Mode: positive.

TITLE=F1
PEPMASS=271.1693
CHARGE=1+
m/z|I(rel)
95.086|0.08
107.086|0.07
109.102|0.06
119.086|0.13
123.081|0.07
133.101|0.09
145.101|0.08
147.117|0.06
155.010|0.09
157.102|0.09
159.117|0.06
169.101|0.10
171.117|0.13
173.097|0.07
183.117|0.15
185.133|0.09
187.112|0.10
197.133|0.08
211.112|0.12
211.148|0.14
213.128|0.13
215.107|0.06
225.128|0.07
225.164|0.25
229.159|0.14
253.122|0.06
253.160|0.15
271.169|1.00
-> Composition C18H23O2+; not identified further. Retention 9.9 min.
Assigned peaks: 271.169 = C18H23O2+ (precursor); 253.160 = C18H21O+ (H2O lost); 229.159 = C16H21O+ (C2H2O lost); 225.164 = C17H21+ (CH2O2 lost); 225.128 = C16H17O+ (C2H6O lost); 215.107 = C14H15O2+ (C4H8 lost); 213.128 = C15H17O+ (C3H6O lost); 211.148 = C16H19+ (C2H4O2 lost); 211.112 = C15H15O+ (C3H8O lost); 197.133 = C15H17+ (C3H6O2 lost); 187.112 = C13H15O+ (C5H8O lost); 185.133 = C14H17+ (C4H6O2 lost); 183.117 = C14H15+ (C4H8O2 lost); 171.117 = C13H15+; 169.101 = C13H13+; 159.117 = C12H15+; 147.117 = C11H15+; 133.101 = C10H13+; 123.081 = C8H11O+; 119.086 = C9H11+; 109.102 = C8H13+; 107.086 = C8H11+; 95.086 = C7H11+

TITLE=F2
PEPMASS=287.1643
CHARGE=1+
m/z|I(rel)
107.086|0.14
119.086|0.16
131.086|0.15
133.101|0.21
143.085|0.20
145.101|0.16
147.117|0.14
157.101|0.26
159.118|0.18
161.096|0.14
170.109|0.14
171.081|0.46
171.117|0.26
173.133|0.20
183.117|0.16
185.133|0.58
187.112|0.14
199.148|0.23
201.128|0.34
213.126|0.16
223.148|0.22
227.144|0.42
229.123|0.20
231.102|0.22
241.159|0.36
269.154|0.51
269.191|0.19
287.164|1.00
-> Composition C18H23O3+; not identified further. Retention 9.9 min.
Assigned peaks: 287.164 = C18H23O3+ (precursor); 269.154 = C18H21O2+ (H2O lost); 241.159 = C17H21O+ (CH2O2 lost); 231.102 = C14H15O3+ (C4H8 lost); 229.123 = C15H17O2+ (C3H6O lost); 227.144 = C16H19O+ (C2H4O2 lost); 223.148 = C17H19+ (CH2O2 + H2O lost); 201.128 = C14H17O+ (C4H6O2 lost); 187.112 = C13H15O+; 185.133 = C14H17+; 183.117 = C14H15+; 173.133 = C13H17+; 171.117 = C13H15+; 171.081 = C12H11O+; 170.109 = C13H14+•; 161.096 = C11H13O+; 159.118 = C12H15+; 147.117 = C11H15+; 143.085 = C11H11+; 133.101 = C10H13+; 131.086 = C10H11+; 119.086 = C9H11+; 107.086 = C8H11+

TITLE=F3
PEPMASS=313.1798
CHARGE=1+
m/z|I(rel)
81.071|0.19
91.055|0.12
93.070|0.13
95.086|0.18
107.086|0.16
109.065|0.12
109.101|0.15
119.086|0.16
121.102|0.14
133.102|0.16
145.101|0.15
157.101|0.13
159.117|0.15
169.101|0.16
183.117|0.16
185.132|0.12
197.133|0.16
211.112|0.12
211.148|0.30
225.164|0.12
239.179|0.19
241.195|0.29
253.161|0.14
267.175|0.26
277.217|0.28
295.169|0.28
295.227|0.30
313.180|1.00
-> Composition C20H25O3+; not identified further. Retention 9.9 min.
Assigned peaks: 313.180 = C20H25O3+ (precursor); 267.175 = C19H23O+ (CH2O2 lost); 241.195 = C18H25+ (C2O3 lost); 239.179 = C18H23+ (C2H2O3 lost); 225.164 = C17H21+ (C3H4O3 lost); 211.148 = C16H19+; 211.112 = C15H15O+; 197.133 = C15H17+; 183.117 = C14H15+; 169.101 = C13H13+; 159.117 = C12H15+; 133.102 = C10H13+; 121.102 = C9H13+; 119.086 = C9H11+; 109.101 = C8H13+; 109.065 = C7H9O+; 107.086 = C8H11+; 95.086 = C7H11+; 93.070 = C7H9+; 91.055 = C7H7+; 81.071 = C6H9+

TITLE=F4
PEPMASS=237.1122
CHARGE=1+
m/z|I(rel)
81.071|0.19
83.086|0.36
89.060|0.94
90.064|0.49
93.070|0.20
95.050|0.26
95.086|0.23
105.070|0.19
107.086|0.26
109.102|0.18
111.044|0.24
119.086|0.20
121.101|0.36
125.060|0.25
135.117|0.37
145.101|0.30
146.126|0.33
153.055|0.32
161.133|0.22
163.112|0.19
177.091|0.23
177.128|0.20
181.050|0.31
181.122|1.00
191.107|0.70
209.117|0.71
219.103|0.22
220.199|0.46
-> Likely formula C13H16O4 ([M+H]+, ion C13H17O4+). Retention 9.9 min.
Assigned peaks: 219.103 = C13H15O3+ (H2O lost); 191.107 = C12H15O2+ (CH2O2 lost); 181.122 = C11H17O2+ (C2O2 lost); 181.050 = C9H9O4+ (C4H8 lost); 177.091 = C11H13O2+ (C2H4O2 lost); 163.112 = C11H15O+ (C2H2O3 lost); 153.055 = C8H9O3+ (C5H8O lost); 135.117 = C10H15+; 125.060 = C7H9O2+; 121.101 = C9H13+; 119.086 = C9H11+; 111.044 = C6H7O2+; 109.102 = C8H13+; 107.086 = C8H11+; 105.070 = C8H9+; 95.086 = C7H11+; 95.050 = C6H7O+; 93.070 = C7H9+; 89.060 = C4H9O2+; 83.086 = C6H11+; 81.071 = C6H9+

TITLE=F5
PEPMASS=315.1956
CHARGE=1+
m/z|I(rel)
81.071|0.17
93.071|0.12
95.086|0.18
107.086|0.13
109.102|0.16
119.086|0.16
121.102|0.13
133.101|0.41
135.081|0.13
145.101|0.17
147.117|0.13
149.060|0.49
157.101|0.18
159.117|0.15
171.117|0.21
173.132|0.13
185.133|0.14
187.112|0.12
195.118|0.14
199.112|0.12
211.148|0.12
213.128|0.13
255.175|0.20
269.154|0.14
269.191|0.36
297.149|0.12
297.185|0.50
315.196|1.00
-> Composition C20H27O3+; not identified further. Retention 9.9 min.
Assigned peaks: 315.196 = C20H27O3+ (precursor); 297.185 = C20H25O2+ (H2O lost); 269.191 = C19H25O+ (CH2O2 lost); 269.154 = C18H21O2+ (C2H6O lost); 255.175 = C18H23O+ (C2H4O2 lost); 213.128 = C15H17O+; 199.112 = C14H15O+; 195.118 = C15H15+; 187.112 = C13H15O+; 185.133 = C14H17+; 173.132 = C13H17+; 171.117 = C13H15+; 159.117 = C12H15+; 149.060 = C9H9O2+; 147.117 = C11H15+; 135.081 = C9H11O+; 133.101 = C10H13+; 121.102 = C9H13+; 119.086 = C9H11+; 109.102 = C8H13+; 107.086 = C8H11+; 95.086 = C7H11+; 93.071 = C7H9+; 81.071 = C6H9+

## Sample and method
Source given for the study: environmental samples
Acquired on: Q Exactive
Preparation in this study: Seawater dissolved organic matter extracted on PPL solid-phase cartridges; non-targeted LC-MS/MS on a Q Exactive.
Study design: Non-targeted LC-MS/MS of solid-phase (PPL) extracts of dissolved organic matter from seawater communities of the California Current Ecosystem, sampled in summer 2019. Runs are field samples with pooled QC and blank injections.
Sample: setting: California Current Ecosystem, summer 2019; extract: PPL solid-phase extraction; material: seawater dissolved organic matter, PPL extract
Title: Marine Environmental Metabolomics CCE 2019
